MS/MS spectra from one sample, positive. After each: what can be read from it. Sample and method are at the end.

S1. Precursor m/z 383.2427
    55.0551 [44] <C4H7+>
    67.0550 [82] <C5H7+>
    69.0707 [33] <C5H9+>
    79.0549 [60] <C6H7+>
    81.0706 [90] <C6H9+>
    91.0548 [54] <C7H7+>
    93.0705 [55] <C7H9+>
    95.0862 [31] <C7H11+>
    105.0703 [45] <C8H9+>
    107.0496 [22] <C7H7O+>
    107.0860 [42] <C8H11+>
    109.1015 [41] <C8H13+>
    119.0861 [29] <C9H11+>
    131.0858 [23] <C10H11+>
    133.1014 [39] <C10H13+>
    273.1849 [48] <C18H25O2+ (loss of C3H10O4)>
    291.1954 [98]
    365.2333 [100] <C21H33O5+ (loss of H2O)>
Assignment: The ion is C21H35O6+. Collision energy 27.5.

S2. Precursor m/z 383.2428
    55.0551 [30] <C4H7+>
    67.0551 [75] <C5H7+>
    69.0708 [24] <C5H9+>
    79.0549 [66] <C6H7+>
    81.0706 [78] <C6H9+>
    91.0548 [60] <C7H7+>
    93.0705 [55] <C7H9+>
    95.0861 [33] <C7H11+>
    105.0703 [49] <C8H9+>
    107.0860 [39] <C8H11+>
    109.1016 [48] <C8H13+>
    119.0858 [23] <C9H11+>
    131.0856 [24] <C10H11+>
    133.1012 [48] <C10H13+>
    151.1118 [26] <C10H15O+>
    273.1848 [50]
    291.1953 [69]
    365.2328 [100] <C21H33O5+ (loss of H2O)>
Assignment: The ion is C21H35O6+. Collision energy 27.5.

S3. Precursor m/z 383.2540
    70.0660 [2] <C4H8N+>
    84.0815 [3] <C5H10N+>
    91.0547 [1] <C7H7+>
    96.0814 [2] <C6H10N+>
    97.0891 [6]
    110.0969 [6] <C7H12N+>
    178.1592 [2] <C12H20N+>
    223.2170 [3] <C14H27N2+ (loss of C6H8O5)>
    238.2166 [6] <C15H28NO+ (loss of C5H7NO4)>
    253.2284 [1] <C15H29N2O+ (loss of C5H6O4)>
    273.2326 [1] <C18H29N2+ (loss of C2H6O5)>
    276.2326 [2] <C18H30NO+ (loss of C2H5NO4)>
    277.2281 [2] <C17H29N2O+ (loss of C3H6O4)>
    279.2073 [5] <C16H27N2O2+ (loss of C4H8O3)>
    294.2428 [1] <C18H32NO2+ (loss of C2H3NO3)>
    337.2486 [23] <C19H33N2O3+ (loss of CH2O2)>
    365.2437 [13] <C20H33N2O4+ (loss of H2O)>
    383.2542 [100] <C20H35N2O5+ (precursor)>
Assignment: The ion is C20H35N2O5+. Collision energy 27.5.

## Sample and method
Species named by the depositors: Broussonetia papyrifera
Mass spectrometer: Q Exactive
Study: Reference metabolome of Broussonetia papyrifera, several tissues, redundant spectra removed
